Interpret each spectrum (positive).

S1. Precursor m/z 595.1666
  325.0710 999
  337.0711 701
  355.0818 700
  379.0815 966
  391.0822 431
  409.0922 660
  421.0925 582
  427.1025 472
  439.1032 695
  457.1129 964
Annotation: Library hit: Vicenin 2; C27H30O15; [M+H]+; OC1C(c2c(O)c(C3OC(CO)C(O)C(O)C3O)c3oc(-c4ccc(O)cc4)cc(=O)c3c2O)OC(CO)C(O)C1O. The isomer 5,7-dihydroxy-3-(4-hydroxyphenyl)-6,8-bis[3,4,5-trihydroxy-6-(hydroxymethyl)oxan-2-yl]chromen-4-one (O=c1c(-c2ccc(O)cc2)coc2c(C3OC(CO)C(O)C(O)C3O)c(O)c(C3OC(CO)C(O)C(O)C3O)c(O)c12) fits about as well. Elutes at 3.3 min.
Fragment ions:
457.1129 C23H21O10+
427.1025 C22H19O9+
355.0818 C19H15O7+
337.0711 C19H13O6+
325.0710 C18H13O6+

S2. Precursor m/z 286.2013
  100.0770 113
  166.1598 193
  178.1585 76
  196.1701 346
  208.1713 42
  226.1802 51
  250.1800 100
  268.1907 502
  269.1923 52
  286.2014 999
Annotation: The ion is C15H28NO4+. Elutes at 3.4 min.
Fragment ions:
286.2014 precursor
268.1907 C15H26NO3+
250.1800 C15H24NO2+
226.1802 C13H24NO2+
196.1701 C12H22NO+
178.1585 C12H20N+
166.1598 C11H20N+

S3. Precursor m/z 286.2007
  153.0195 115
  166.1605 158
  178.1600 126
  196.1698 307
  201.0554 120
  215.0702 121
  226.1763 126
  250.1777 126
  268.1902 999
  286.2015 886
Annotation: The ion is C15H28NO4+. Elutes at 3.5 min.
Fragment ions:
286.2015 precursor
268.1902 C15H26NO3+
196.1698 C12H22NO+

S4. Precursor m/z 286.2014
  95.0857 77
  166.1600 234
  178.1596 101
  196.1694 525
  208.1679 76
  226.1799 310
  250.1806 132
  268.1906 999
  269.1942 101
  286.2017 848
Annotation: The ion is C15H28NO4+. Elutes at 3.6 min.
Fragment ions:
286.2017 precursor
268.1906 C15H26NO3+
250.1806 C15H24NO2+
226.1799 C13H24NO2+
196.1694 C12H22NO+
178.1596 C12H20N+
95.0857 C7H11+

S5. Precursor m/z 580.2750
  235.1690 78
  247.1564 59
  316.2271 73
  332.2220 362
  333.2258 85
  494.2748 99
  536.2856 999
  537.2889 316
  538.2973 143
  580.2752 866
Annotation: Not annotated. Elutes at 3.6 min.

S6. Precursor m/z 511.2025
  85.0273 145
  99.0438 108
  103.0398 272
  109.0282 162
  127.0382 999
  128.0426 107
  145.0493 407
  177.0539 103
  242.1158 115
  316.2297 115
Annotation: The ion is C21H35O14+. Elutes at 3.6 min.
Fragment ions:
177.0539 C10H9O3+
145.0493 C6H9O4+
127.0382 C6H7O3+
109.0282 C6H5O2+
103.0398 C4H7O3+
99.0438 C5H7O2+

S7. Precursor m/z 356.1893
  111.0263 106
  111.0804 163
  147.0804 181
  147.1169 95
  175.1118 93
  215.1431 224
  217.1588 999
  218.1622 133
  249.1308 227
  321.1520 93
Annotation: The ion is C18H30NO4S+. Elutes at 3.6 min.
Fragment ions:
321.1520 C18H25O3S+
249.1308 C15H21OS+
217.1588 C15H21O+
215.1431 C15H19O+
175.1118 C12H15O+
147.1169 C11H15+
147.0804 C10H11O+
111.0804 C7H11O+
111.0263 C6H7S+

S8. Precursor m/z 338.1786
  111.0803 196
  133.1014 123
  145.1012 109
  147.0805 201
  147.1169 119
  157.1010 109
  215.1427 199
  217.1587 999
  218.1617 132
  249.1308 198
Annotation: The ion is C18H28NO3S+. Elutes at 3.6 min.
Fragment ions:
249.1308 C15H21OS+
217.1587 C15H21O+
215.1427 C15H19O+
157.1010 C12H13+
147.1169 C11H15+
147.0805 C10H11O+
145.1012 C11H13+
133.1014 C10H13+
111.0803 C7H11O+

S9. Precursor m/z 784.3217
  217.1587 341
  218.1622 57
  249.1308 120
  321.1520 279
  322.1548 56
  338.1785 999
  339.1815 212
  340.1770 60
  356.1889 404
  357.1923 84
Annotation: Unassigned. Elutes at 3.6 min.

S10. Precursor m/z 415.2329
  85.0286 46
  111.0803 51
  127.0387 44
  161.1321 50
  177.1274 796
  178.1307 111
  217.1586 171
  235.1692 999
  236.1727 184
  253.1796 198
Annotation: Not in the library, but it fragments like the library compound (CC(=O)CCC1=C(C)C(OC2OC(CO)C(O)C(O)C2O)C(O)CC1(C)C) offset by +26.0157 = +C2H2. So [M+H]+ of C21H34O8. Treat the relationship as a lead only. Elutes at 3.7 min.
Fragment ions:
253.1796 C15H25O3+
235.1692 C15H23O2+
217.1586 C15H21O+
177.1274 C12H17O+
161.1321 C12H17+
127.0387 C6H7O3+
111.0803 C7H11O+
85.0286 C4H5O2+

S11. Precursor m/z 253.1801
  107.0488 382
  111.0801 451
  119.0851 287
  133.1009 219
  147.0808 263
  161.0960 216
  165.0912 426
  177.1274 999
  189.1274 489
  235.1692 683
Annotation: The ion is C15H25O3+. Elutes at 3.7 min.
Fragment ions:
235.1692 C15H23O2+
189.1274 C13H17O+
177.1274 C12H17O+
165.0912 C10H13O2+
133.1009 C10H13+
119.0851 C9H11+
111.0801 C7H11O+
107.0488 C7H7O+

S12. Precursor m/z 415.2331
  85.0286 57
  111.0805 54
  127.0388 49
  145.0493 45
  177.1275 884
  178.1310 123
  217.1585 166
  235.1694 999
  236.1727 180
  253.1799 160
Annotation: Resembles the [M+H]+ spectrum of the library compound (CC(=O)CCC1=C(C)C(OC2OC(CO)C(O)C(O)C2O)C(O)CC1(C)C, m/z 389.2170); the precursor differs by +C2H2. Ion C21H35O8+, neutral C21H34O8. The link is tentative. Elutes at 3.7 min.
Fragment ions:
253.1799 C15H25O3+
235.1694 C15H23O2+
217.1585 C15H21O+
177.1275 C12H17O+
127.0388 C6H7O3+
111.0805 C7H11O+
85.0286 C4H5O2+

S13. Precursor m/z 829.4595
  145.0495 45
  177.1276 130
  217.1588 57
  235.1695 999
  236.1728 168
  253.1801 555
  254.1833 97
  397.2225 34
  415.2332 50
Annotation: The ion is C42H69O16+. Elutes at 3.7 min.
Fragment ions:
415.2332 C21H35O8+
253.1801 C15H25O3+
235.1695 C15H23O2+
217.1588 C15H21O+
177.1276 C12H17O+
145.0495 C6H9O4+

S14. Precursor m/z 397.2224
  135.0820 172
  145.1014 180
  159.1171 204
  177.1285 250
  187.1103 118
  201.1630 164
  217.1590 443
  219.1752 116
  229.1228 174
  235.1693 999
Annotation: C21H33O7+; most likely C21H32O7 as [M+H]+. No structure assigned. Elutes at 3.7 min.
Fragment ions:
235.1693 C15H23O2+
217.1590 C15H21O+
201.1630 C15H21+
159.1171 C12H15+
145.1014 C11H13+

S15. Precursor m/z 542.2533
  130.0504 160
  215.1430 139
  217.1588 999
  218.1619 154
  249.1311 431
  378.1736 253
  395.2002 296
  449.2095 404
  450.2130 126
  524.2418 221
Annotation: C25H40N3O8S+; most likely C25H39N3O8S as [M+H]+. No structure assigned. Elutes at 3.8 min.
Fragment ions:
524.2418 C25H38N3O7S+
449.2095 C23H33N2O5S+
395.2002 C20H31N2O4S+
378.1736 C20H28NO4S+
249.1311 C15H21OS+
217.1588 C15H21O+
215.1430 C15H19O+
130.0504 C5H8NO3+

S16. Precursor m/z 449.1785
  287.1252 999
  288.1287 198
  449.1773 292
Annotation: C21H30NaO9+; most likely C21H30O9 as [M+Na]+. No structure assigned. Elutes at 3.8 min.
Fragment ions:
449.1773 precursor
287.1252 C15H20NaO4+

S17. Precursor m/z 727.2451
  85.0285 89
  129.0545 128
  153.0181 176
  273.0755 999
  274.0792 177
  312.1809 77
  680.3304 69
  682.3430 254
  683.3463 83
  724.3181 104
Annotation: C33H43O18+; most likely C33H42O18 as [M+H]+. No structure assigned. Elutes at 3.9 min.
Candidates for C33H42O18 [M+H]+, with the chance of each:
Naringin 6''-rhamnoside, CC1OC(OCC2OC(Oc3cc(O)c4c(c3)OC(c3ccc(O)cc3)CC4=O)C(OC3OC(C)C(O)C(O)C3O)C(O)C2O)C(O)C(O)C1O, p=16%
CC1OC(OC2C(OC3C(Oc4cc(O)c5c(c4)OC(c4ccc(O)cc4)CC5=O)OC(CO)C(O)C3O)OC(C)C(O)C2O)C(O)C(O)C1O (in silico), p=4%
none of these, p=80%
Fragment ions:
273.0755 C15H13O5+
153.0181 C7H5O4+
129.0545 C6H9O3+
85.0285 C4H5O2+

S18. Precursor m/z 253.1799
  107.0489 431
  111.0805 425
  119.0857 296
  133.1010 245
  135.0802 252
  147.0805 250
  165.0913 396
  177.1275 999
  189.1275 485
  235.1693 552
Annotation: The ion is C15H25O3+. Elutes at 3.9 min.
Fragment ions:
235.1693 C15H23O2+
189.1275 C13H17O+
177.1275 C12H17O+
165.0913 C10H13O2+
135.0802 C9H11O+
133.1010 C10H13+
119.0857 C9H11+
111.0805 C7H11O+
107.0489 C7H7O+

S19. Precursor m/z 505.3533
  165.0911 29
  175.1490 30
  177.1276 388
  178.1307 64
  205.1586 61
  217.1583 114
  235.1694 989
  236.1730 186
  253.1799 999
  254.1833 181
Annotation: Unassigned. Elutes at 3.9 min.

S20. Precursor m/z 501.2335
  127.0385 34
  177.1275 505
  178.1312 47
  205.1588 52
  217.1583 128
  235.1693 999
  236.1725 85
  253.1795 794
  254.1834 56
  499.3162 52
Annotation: C24H37O11+; most likely C24H36O11 as [M+H]+. No structure assigned. Elutes at 3.9 min.
Fragment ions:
253.1795 C15H25O3+
235.1693 C15H23O2+
217.1583 C15H21O+
205.1588 C14H21O+
177.1275 C12H17O+

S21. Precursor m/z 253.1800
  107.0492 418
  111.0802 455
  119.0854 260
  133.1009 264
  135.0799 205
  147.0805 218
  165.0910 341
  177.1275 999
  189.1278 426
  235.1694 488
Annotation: The ion is C15H25O3+. Elutes at 3.9 min.
Fragment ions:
235.1694 C15H23O2+
189.1278 C13H17O+
177.1275 C12H17O+
165.0910 C10H13O2+
135.0799 C9H11O+
133.1009 C10H13+
119.0854 C9H11+
111.0802 C7H11O+
107.0492 C7H7O+

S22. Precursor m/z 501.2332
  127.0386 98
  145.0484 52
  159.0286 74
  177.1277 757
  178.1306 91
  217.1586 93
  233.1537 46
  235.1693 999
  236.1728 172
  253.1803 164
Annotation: The ion is C24H37O11+. Elutes at 4.0 min.
Fragment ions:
253.1803 C15H25O3+
235.1693 C15H23O2+
233.1537 C15H21O2+
217.1586 C15H21O+
177.1277 C12H17O+
159.0286 C6H7O5+
127.0386 C6H7O3+

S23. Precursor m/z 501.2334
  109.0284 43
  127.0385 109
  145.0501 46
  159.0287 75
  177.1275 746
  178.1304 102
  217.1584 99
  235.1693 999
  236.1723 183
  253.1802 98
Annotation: The ion is C24H37O11+. Elutes at 4.0 min.
Fragment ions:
253.1802 C15H25O3+
235.1693 C15H23O2+
217.1584 C15H21O+
177.1275 C12H17O+
159.0287 C6H7O5+
145.0501 C6H9O4+
127.0385 C6H7O3+
109.0284 C6H5O2+

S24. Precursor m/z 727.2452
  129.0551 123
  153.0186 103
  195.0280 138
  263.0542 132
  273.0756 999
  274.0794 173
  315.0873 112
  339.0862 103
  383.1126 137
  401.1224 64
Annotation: C33H43O18+; most likely C33H42O18 as [M+H]+. No structure assigned. Likely class: Flavonoids. Elutes at 4.0 min.
Candidates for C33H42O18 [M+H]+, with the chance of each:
Naringin 6''-rhamnoside, CC1OC(OCC2OC(Oc3cc(O)c4c(c3)OC(c3ccc(O)cc3)CC4=O)C(OC3OC(C)C(O)C(O)C3O)C(O)C2O)C(O)C(O)C1O, p=16%
CC1OC(OC2C(OC3C(Oc4cc(O)c5c(c4)OC(c4ccc(O)cc4)CC5=O)OC(CO)C(O)C3O)OC(C)C(O)C2O)C(O)C(O)C1O (in silico), p=4%
none of these, p=80%
Fragment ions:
401.1224 C21H21O8+
383.1126 C21H19O7+
339.0862 C19H15O6+
273.0756 C15H13O5+
263.0542 C13H11O6+
195.0280 C9H7O5+
153.0186 C7H5O4+
129.0551 C6H9O3+

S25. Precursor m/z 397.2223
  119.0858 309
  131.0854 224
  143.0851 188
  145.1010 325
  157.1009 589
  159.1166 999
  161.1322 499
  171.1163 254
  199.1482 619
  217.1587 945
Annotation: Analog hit: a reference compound | CC(=O)CCC1=C(C)C(OC2OC(CO)C(O)C(O)C2O)C(O)CC1(C)C | [M+H-H2O]+ | delta +26.0157 | +C2H2. That gives C21H33O7+. The link is tentative. Elutes at 4.0 min.
Fragment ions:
217.1587 C15H21O+
199.1482 C15H19+
171.1163 C13H15+
161.1322 C12H17+
159.1166 C12H15+
157.1009 C12H13+
145.1010 C11H13+
143.0851 C11H11+
131.0854 C10H11+
119.0858 C9H11+

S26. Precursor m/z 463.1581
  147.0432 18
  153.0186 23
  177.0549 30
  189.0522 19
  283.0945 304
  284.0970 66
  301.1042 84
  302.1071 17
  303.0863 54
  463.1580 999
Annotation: C21H28NaO10+; most likely C21H28O10 as [M+Na]+. No structure assigned. Elutes at 4.1 min.
Candidates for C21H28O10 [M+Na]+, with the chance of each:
COc1ccc2ccc(=O)oc2c1CC(O)C(C)(C)OC1OC(CO)C(O)C(O)C1O, p=17%
none of these, p=83%
Fragment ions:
463.1580 precursor
303.0863 C16H15O6+
301.1042 C15H18NaO5+
283.0945 C15H16NaO4+
189.0522 C9H10NaO3+
177.0549 C10H9O3+
153.0186 C7H5O4+
147.0432 C9H7O2+

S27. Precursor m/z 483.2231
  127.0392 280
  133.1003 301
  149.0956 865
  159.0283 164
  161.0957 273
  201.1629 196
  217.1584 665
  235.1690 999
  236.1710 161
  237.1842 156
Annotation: The ion is C24H35O10+. Elutes at 4.2 min.
Fragment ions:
237.1842 C15H25O2+
235.1690 C15H23O2+
217.1584 C15H21O+
201.1629 C15H21+
161.0957 C11H13O+
159.0283 C6H7O5+
149.0956 C10H13O+
133.1003 C10H13+
127.0392 C6H7O3+

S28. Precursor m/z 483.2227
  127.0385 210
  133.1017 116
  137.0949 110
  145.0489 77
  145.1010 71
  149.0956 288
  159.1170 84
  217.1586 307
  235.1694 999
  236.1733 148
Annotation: The ion is C24H35O10+. Elutes at 4.2 min.
Fragment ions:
235.1694 C15H23O2+
217.1586 C15H21O+
159.1170 C12H15+
149.0956 C10H13O+
145.1010 C11H13+
145.0489 C6H9O4+
133.1017 C10H13+
127.0385 C6H7O3+

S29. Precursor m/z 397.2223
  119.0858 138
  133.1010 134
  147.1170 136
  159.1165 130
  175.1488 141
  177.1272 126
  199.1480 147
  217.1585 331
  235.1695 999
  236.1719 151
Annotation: C21H33O7+; most likely C21H32O7 as [M+H]+. No structure assigned. Elutes at 4.2 min.
Fragment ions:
235.1695 C15H23O2+
217.1585 C15H21O+
199.1480 C15H19+
177.1272 C12H17O+
175.1488 C13H19+
159.1165 C12H15+
147.1170 C11H15+
133.1010 C10H13+
119.0858 C9H11+

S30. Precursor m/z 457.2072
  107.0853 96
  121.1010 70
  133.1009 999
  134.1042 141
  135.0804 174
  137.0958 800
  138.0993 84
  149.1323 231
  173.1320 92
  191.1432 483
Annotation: The ion is C22H33O10+. Elutes at 4.2 min.
Fragment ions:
191.1432 C13H19O+
173.1320 C13H17+
149.1323 C11H17+
137.0958 C9H13O+
135.0804 C9H11O+
133.1009 C10H13+
121.1010 C9H13+
107.0853 C8H11+

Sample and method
Source given for the study: food metagenome
MS platform: maXis
Extract: ethanol
Material: polluted orange inner piece (proximal to pollution on outer skin)
Treatment: raw
Method: dilution 1x
Data set: GFOP - Food - Plate16 fruit/veg
Accession: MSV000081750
